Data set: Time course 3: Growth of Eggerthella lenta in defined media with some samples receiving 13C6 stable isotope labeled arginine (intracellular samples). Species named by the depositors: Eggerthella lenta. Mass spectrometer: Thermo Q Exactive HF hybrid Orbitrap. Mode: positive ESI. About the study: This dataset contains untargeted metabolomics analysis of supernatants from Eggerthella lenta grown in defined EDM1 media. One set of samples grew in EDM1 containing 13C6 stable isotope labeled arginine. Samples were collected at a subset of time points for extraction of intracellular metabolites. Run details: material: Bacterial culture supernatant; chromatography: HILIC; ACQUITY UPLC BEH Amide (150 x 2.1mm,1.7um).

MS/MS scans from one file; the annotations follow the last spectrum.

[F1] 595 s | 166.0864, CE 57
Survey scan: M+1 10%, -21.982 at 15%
strong (>30%): 120.0809 [C8H10N+ phenylalanine immonium]
medium (5-30%): 103.0543 [C8H7+ (loss of CH5NO2)]
weak (<5%): 79.0543 [C6H7+ (loss of C3H5NO2)] 91.0544 [C7H7+ benzyl/tropylium] 95.0492 [C6H7O+ (loss of C3H5NO)]
[F2] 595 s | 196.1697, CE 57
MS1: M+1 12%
strong (>30%): 196.1698 [C12H22NO+ precursor]
medium (5-30%): 55.0545 [C4H7+] 67.0544 [C5H7+] 81.0700 [C6H9+] 95.0857 [C7H11+]
weak (<5%): 55.0180 [C3H3O+] 56.0496 [C3H6N+] 69.0701 [C5H9+] 70.0653 [C4H8N+] 79.0544 [C6H7+] 83.0855 [C6H11+] 84.0445 [C4H6NO+] 84.0807 [C5H10N+] 91.0541 [C7H7+] 93.0699 [C7H9+] 105.0700 [C8H9+ (loss of C4H13NO)] 107.0852 [C8H11+ (loss of C4H11NO)] 149.1317 [C11H17+ (loss of CH5NO)]
[F3] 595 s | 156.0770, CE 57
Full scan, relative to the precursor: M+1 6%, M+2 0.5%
strong (>30%): 110.0714 [C5H8N3+ histidine immonium]
medium (5-30%): 56.0497 [C3H6N+] 82.0527 83.0605 [C4H7N2+ (loss of C2H3NO2)] 93.0449 [C5H5N2+ (loss of CH5NO2)] 95.0604 [C5H7N2+ (loss of CH3NO2)] 156.0769 [C6H10N3O2+ precursor]
weak (<5%): 81.0448 [C4H5N2+ (loss of C2H5NO2)]
[F4] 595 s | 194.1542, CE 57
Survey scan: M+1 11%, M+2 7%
strong (>30%): 194.1542 [C12H20NO+ precursor]
weak (<5%): 55.0181 [C3H3O+] 55.0545 [C4H7+] 56.0496 [C3H6N+] 67.0544 [C5H7+] 70.0653 [C4H8N+] 79.0542 [C6H7+] 81.0700 [C6H9+] 84.0444 [C4H6NO+] 84.0810 [C5H10N+] 91.0542 [C7H7+] 93.0700 [C7H9+] 95.0491 [C6H7O+ (loss of C6H13N)] 95.0857 [C7H11+ (loss of C5H9NO)] 98.0601 [C5H8NO+ (loss of C7H12)] 107.0494 [C7H7O+ (loss of C5H13N)] 122.0272 135.0440
[F5] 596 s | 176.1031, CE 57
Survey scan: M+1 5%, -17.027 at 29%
strong (>30%): 70.0653 [C4H8N+] 113.0711 [C5H9N2O+ (loss of CH5NO2)] 159.0766 [C6H11N2O3+ (loss of NH3)]
medium (5-30%): 71.0685 114.0549 [C5H8NO2+ (loss of CH6N2O)] 115.0867 [C5H11N2O+ (loss of CH3NO2)] 116.0704 [C5H10NO2+ (loss of CH4N2O)] 130.0975 176.1030 [C6H14N3O3+ precursor]
weak (<5%): 60.0558 71.0493
[F6] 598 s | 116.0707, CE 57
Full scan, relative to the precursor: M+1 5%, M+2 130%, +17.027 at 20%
strong (>30%): 70.0653 [C4H8N+ (loss of CH2O2)]
medium (5-30%): 116.0708 [C5H10NO2+ precursor]
[F7] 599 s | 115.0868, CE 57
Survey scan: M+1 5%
strong (>30%): 70.0653 [C4H8N+ (loss of CH3NO)]
medium (5-30%): 115.0868 [C5H11N2O+ precursor]
weak (<5%): 97.0761 [C5H9N2+ (loss of H2O)]
[F8] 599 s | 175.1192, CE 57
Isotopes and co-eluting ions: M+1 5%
strong (>30%): 70.0653 [C4H8N+] 175.1191 [C6H15N4O2+ precursor]
medium (5-30%): 60.0559 116.0708 [C5H10NO2+ (loss of CH5N3)] 130.0979 [C5H12N3O+ (loss of CH3NO)] 158.0925 [C6H12N3O2+ (loss of NH3)]
weak (<5%): 72.0808 [C4H10N+]
[F9] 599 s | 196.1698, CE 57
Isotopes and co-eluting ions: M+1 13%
strong (>30%): 196.1699 [C12H22NO+ precursor]
medium (5-30%): 55.0546 [C4H7+] 67.0544 [C5H7+] 81.0701 [C6H9+] 95.0857 [C7H11+]
weak (<5%): 53.0390 [C4H5+] 55.0182 [C3H3O+] 56.0498 [C3H6N+] 69.0702 [C5H9+] 70.0653 [C4H8N+] 79.0543 [C6H7+] 83.0856 [C6H11+] 84.0445 [C4H6NO+] 84.0808 [C5H10N+] 91.0543 [C7H7+] 93.0701 [C7H9+] 97.0652 [C6H9O+ (loss of C6H13N)] 178.1593 [C12H20N+ (loss of H2O)]
[F10] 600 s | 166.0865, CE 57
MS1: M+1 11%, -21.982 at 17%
strong (>30%): 120.0809 [C8H10N+ (loss of CH2O2)]
medium (5-30%): 103.0544 [C8H7+ (loss of CH5NO2)]
weak (<5%): 91.0542 [C7H7+ (loss of C2H5NO2)] 95.0493
[F11] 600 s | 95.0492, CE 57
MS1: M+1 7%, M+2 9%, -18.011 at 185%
strong (>30%): 95.0493 [C6H7O+ precursor]
medium (5-30%): 51.0233 [C4H3+ (loss of C2H4O)] 53.0389 [C4H5+ (loss of C2H2O)] 77.0388 [C6H5+ (loss of H2O)]
weak (<5%): 53.9181 68.0498
[F12] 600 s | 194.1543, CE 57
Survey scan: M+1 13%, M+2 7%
strong (>30%): 194.1542 [C12H20NO+ precursor]
weak (<5%): 55.0180 [C3H3O+] 55.0545 [C4H7+] 56.0496 [C3H6N+] 67.0544 [C5H7+] 70.0654 [C4H8N+] 79.0543 [C6H7+] 81.0699 [C6H9+] 84.0443 [C4H6NO+] 84.0808 [C5H10N+] 91.0544 [C7H7+] 93.0699 [C7H9+] 95.0492 [C6H7O+ (loss of C6H13N)] 95.0856 [C7H11+ (loss of C5H9NO)] 98.0602 [C5H8NO+ (loss of C7H12)] 107.0491 [C7H7O+ (loss of C5H13N)] 135.0444 188.9247
[F13] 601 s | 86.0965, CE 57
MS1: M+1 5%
strong (>30%): 86.0965 [C5H12N+ precursor]
medium (5-30%): 56.0497 [C3H6N+ (loss of C2H6)] 57.0576 69.0337 69.0700 [C5H9+ (loss of NH3)]
weak (<5%): 53.0025 58.0654 [C3H8N+ (loss of C2H4)] 67.0544
[F14] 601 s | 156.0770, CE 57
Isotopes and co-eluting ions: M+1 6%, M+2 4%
strong (>30%): 110.0714 [C5H8N3+ histidine immonium]
medium (5-30%): 56.0497 [C3H6N+] 82.0526 83.0605 [C4H7N2+ (loss of C2H3NO2)] 93.0449 [C5H5N2+ (loss of CH5NO2)] 95.0606 [C5H7N2+ (loss of CH3NO2)] 156.0769 [C6H10N3O2+ precursor]
weak (<5%): 81.0449 [C4H5N2+ (loss of C2H5NO2)] 111.0551 [C5H7N2O+ (loss of CH3NO)]
[F15] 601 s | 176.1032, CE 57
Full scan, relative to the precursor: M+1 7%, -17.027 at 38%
strong (>30%): 70.0653 [C4H8N+] 113.0710 [C5H9N2O+ (loss of CH5NO2)] 159.0767 [C6H11N2O3+ (loss of NH3)]
medium (5-30%): 71.0685 114.0550 [C5H8NO2+ (loss of CH6N2O)] 115.0867 [C5H11N2O+ (loss of CH3NO2)] 116.0707 [C5H10NO2+ (loss of CH4N2O)] 176.1037 [C6H14N3O3+ precursor]
weak (<5%): 60.0559 130.0977
[F16] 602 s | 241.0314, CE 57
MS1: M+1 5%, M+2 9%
strong (>30%): 74.0060 [C2H4NS+] 74.0237 [C2H4NO2+] 120.0115 [C3H6NO2S+] 122.0272 [C3H8NO2S+] 151.9836 [C3H6NO2S2+ (loss of C3H7NO2)] 241.0312 [C6H13N2O4S2+ precursor]
medium (5-30%): 58.9952 [C2H3S+] 76.0215 [C2H6NS+] 153.9996 [C3H8NO2S2+ (loss of C3H5NO2)] 195.0257 [C5H11N2O2S2+ (loss of CH2O2)]
weak (<5%): 55.0181 [C3H3O+] 73.0285 [C3H5O2+] 177.9990 [C5H8NO2S2+ (loss of CH5NO2)]
[F17] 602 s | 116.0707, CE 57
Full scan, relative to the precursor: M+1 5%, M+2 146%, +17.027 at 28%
strong (>30%): 70.0653 [C4H8N+ (loss of CH2O2)]
medium (5-30%): 116.0708 [C5H10NO2+ precursor]
[F18] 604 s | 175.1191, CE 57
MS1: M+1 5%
strong (>30%): 70.0653 [C4H8N+] 175.1190 [C6H15N4O2+ precursor]
medium (5-30%): 60.0559 116.0707 [C5H10NO2+ (loss of CH5N3)] 130.0978 [C5H12N3O+ (loss of CH3NO)] 158.0928 [C6H12N3O2+ (loss of NH3)]
weak (<5%): 72.0809 [C4H10N+]
[F19] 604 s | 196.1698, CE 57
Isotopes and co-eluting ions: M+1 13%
strong (>30%): 196.1697 [C12H22NO+ precursor]
medium (5-30%): 55.0545 [C4H7+] 67.0544 [C5H7+]
weak (<5%): 55.0181 [C3H3O+] 56.0497 [C3H6N+] 69.0699 [C5H9+] 70.0652 [C4H8N+] 79.0544 [C6H7+] 81.0699 [C6H9+] 83.0854 [C6H11+] 84.0445 [C4H6NO+] 84.0807 [C5H10N+] 91.0545 [C7H7+] 93.0699 [C7H9+] 95.0857 [C7H11+] 97.0650 [C6H9O+ (loss of C6H13N)] 119.0856 [C9H11+ (loss of C3H11NO)] 161.1325 [C12H17+ (loss of H2O + NH3)]
[F20] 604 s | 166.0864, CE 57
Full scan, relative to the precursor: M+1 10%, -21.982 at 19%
strong (>30%): 120.0809 [C8H10N+ (loss of CH2O2)]
medium (5-30%): 103.0543 [C8H7+ (loss of CH5NO2)]
weak (<5%): 91.0542 [C7H7+ (loss of C2H5NO2)] 93.0700 [C7H9+ (loss of C2H3NO2)] 166.0861 [C9H12NO2+ precursor]

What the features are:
F1 (166.0864): Level 2: Phenylalanine | C9H11NO2 | [M+H]+ | NC(Cc1ccccc1)C(=O)O
F2 (196.1697): Likely formula C12H21NO ([M+H]+, ion C12H22NO+).
Possible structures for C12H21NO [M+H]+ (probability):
5-[(E)-oct-1-enyl]pyrrolidin-2-one, CCCCCCC=CC1CCC(=O)N1 (0.16)
something else (0.84)
F3 (156.0770): C6H9N3O2, seen as [M+H]+. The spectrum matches histidine, NC(Cc1cnc[nH]1)C(=O)O (MSI level 2).
F4 (194.1542): Likely formula C12H19NO ([M+H]+, ion C12H20NO+).
Possible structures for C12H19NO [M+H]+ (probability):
1-azatricyclo[7.3.1.05,13]tridecan-2-one, O=C1CCC2CCCC3CCCN1C32 (0.15)
4-methyl-9-azatricyclo[7.3.0.03,5]dodecan-8-one, CC1C2CCC(=O)N3CCCC3CC12 (0.06)
C=CCC1CCCC(=O)N2CCCC12 (0.05)
something else (0.74)
F5 (176.1031): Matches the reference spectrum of Citrulline. Formula C6H13N3O3, ion [M+H]+, structure O=C(O)C(N)CCCNC(N)=O.
F6 (116.0707): The ion is C5H10NO2+. Class: Carboxylic acids and derivatives. May be an in-source fragment.
F7 (115.0868): The ion is C5H11N2O+. May be an in-source fragment.
F8 (175.1192): Level 2: Arginine | C6H14N4O2 | [M+H]+ | N=C(N)NCCCC(N)C(=O)O
F9 (196.1698): Likely formula C12H21NO ([M+H]+, ion C12H22NO+).
Possible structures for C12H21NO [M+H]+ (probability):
5-[(E)-oct-1-enyl]pyrrolidin-2-one, CCCCCCC=CC1CCC(=O)N1 (0.16)
something else (0.84)
F10 (166.0865): [M+H]+, C9H11NO2, C(c1ccccc1)C(N)C(=O)O, Phenylalanine [level 2]
F11 (95.0492): The ion is C6H7O+.
F12 (194.1543): Likely formula C12H19NO ([M+H]+, ion C12H20NO+).
Possible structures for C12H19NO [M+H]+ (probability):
1-azatricyclo[7.3.1.05,13]tridecan-2-one, O=C1CCC2CCCC3CCCN1C32 (0.15)
4-methyl-9-azatricyclo[7.3.0.03,5]dodecan-8-one, CC1C2CCC(=O)N3CCCC3CC12 (0.06)
C=CCC1CCCC(=O)N2CCCC12 (0.05)
something else (0.74)
F13 (86.0965): The ion is C5H12N+.
F14 (156.0770): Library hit: histidine; C6H9N3O2; [M+H]+; NC(Cc1cnc[nH]1)C(=O)O.
F15 (176.1032): [M+H]+ of Citrulline (C6H13N3O3); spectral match. NC(=O)NCCCC(N)C(=O)O
F16 (241.0314): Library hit: Cystine; C6H12N2O4S2; [M+H]+; NC(CSSCC(N)C(=O)O)C(=O)O. Stereochemistry is not determined.
F17 (116.0707): The ion is C5H10NO2+. May be an in-source fragment.
F18 (175.1191): C6H14N4O2, seen as [M+H]+. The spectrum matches Arginine, N=C(N)NCCCC(N)C(=O)O (MSI level 2).
F19 (196.1698): Likely formula C12H21NO ([M+H]+, ion C12H22NO+).
Possible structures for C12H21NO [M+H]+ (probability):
5-[(E)-oct-1-enyl]pyrrolidin-2-one, CCCCCCC=CC1CCC(=O)N1 (0.17)
something else (0.83)
F20 (166.0864): Phenylalanine, C9H11NO2, [M+H]+, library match (level 2). SMILES NC(Cc1ccccc1)C(=O)O Stereochemistry is not determined.
